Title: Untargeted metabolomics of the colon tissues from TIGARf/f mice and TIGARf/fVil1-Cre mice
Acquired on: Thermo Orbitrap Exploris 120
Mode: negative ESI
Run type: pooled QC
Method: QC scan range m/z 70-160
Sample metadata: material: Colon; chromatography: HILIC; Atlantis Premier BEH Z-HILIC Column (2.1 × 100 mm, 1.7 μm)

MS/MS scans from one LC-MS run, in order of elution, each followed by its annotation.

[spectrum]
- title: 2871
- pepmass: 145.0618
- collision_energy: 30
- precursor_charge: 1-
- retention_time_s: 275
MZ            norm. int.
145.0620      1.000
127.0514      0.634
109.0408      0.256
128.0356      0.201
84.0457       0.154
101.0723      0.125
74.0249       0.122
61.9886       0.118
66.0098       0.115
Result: [M-H]-, C5H10N2O3, NC(=O)CCC(N)C(=O)O, Glutamine [level 2]. Compound class: Carboxylic acids and derivatives.
Assigned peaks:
74.0249: C2H4NO2- glycinate
84.0457: C4H6NO- (loss of CH3NO2)
101.0723: C4H9N2O- (loss of CO2)
109.0408: C5H5N2O- (loss of 2 H2O)
127.0514: C5H7N2O2- (loss of H2O)
128.0356: C5H6NO3- (loss of NH3)
145.0620: C5H9N2O3- precursor

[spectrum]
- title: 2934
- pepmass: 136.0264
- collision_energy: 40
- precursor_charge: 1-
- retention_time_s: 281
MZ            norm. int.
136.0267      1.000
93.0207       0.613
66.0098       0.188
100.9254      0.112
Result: Ion C4H2N5O-, likely [M-H]- of C4H3N5O; structure open. Confidence 0.99.

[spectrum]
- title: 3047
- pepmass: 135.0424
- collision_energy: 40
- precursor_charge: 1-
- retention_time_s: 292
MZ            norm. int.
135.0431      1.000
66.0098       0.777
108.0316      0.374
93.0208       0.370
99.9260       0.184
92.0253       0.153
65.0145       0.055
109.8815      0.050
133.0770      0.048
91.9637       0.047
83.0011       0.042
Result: Ion C4H3N6-, likely [M-H]- of C4H4N6; structure open. Confidence 0.98.

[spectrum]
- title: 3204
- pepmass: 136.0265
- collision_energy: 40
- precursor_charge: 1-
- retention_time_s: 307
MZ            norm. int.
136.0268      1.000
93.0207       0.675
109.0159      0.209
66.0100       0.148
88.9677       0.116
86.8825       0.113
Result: Ion C4H2N5O-, likely [M-H]- of C4H3N5O; structure open. Confidence 0.98.

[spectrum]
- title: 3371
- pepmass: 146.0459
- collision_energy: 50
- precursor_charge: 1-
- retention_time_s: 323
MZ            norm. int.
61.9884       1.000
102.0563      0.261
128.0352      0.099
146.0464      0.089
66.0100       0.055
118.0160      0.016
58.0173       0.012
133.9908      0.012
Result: Composition C5H8NO4-; not identified further. Class: Carboxylic acids and derivatives. Confidence 1.00.
Assigned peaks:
102.0563: C4H8NO2- (loss of CO2)
128.0352: C5H6NO3- (loss of H2O)
146.0464: C5H8NO4- precursor

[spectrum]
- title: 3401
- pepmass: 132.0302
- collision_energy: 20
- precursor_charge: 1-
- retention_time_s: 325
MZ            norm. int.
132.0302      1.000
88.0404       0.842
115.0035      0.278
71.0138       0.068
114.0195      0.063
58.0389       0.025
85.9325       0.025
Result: [M-H]- of C4H7NO4: Aspartic acid, NC(CC(=O)O)C(=O)O. Class: Carboxylic acids and derivatives. Confidence 0.97.
Candidates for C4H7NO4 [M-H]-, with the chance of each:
0.97 Aspartic acid, NC(CC(=O)O)C(=O)O
0.03 not listed
Assigned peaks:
71.0138: C3H3O2- (loss of CH3NO2)
88.0404: C3H6NO2- (loss of CO2)
114.0195: C4H4NO3- (loss of H2O)
115.0035: C4H3O4- (loss of NH3)
132.0302: C4H6NO4- precursor

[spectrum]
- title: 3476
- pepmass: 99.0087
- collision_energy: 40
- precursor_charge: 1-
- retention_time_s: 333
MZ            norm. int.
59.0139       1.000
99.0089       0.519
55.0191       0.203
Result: Ion C4H3O3-, likely [M-H]- of C4H4O3; structure open. Confidence 0.96.
Candidates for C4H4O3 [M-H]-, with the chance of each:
0.15 Succinic anhydride, O=C1CCC(=O)O1
0.85 not listed
Assigned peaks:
55.0191: C3H3O- (loss of CO2)
99.0089: C4H3O3- precursor

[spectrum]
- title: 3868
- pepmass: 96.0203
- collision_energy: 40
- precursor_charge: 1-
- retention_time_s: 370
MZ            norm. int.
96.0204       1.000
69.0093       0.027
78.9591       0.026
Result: Ion C3H2N3O-, likely [M-H]- of C3H3N3O; structure open. Confidence 0.99.
Candidates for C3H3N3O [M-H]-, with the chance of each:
0.15 1H-1,3,5-triazin-2-one, O=c1ncnc[nH]1
0.05 2H-triazole-4-carbaldehyde, O=Cc1cn[nH]n1
0.80 not listed
Assigned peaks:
69.0093: C2HN2O- (loss of HCN)
96.0204: C3H2N3O- precursor
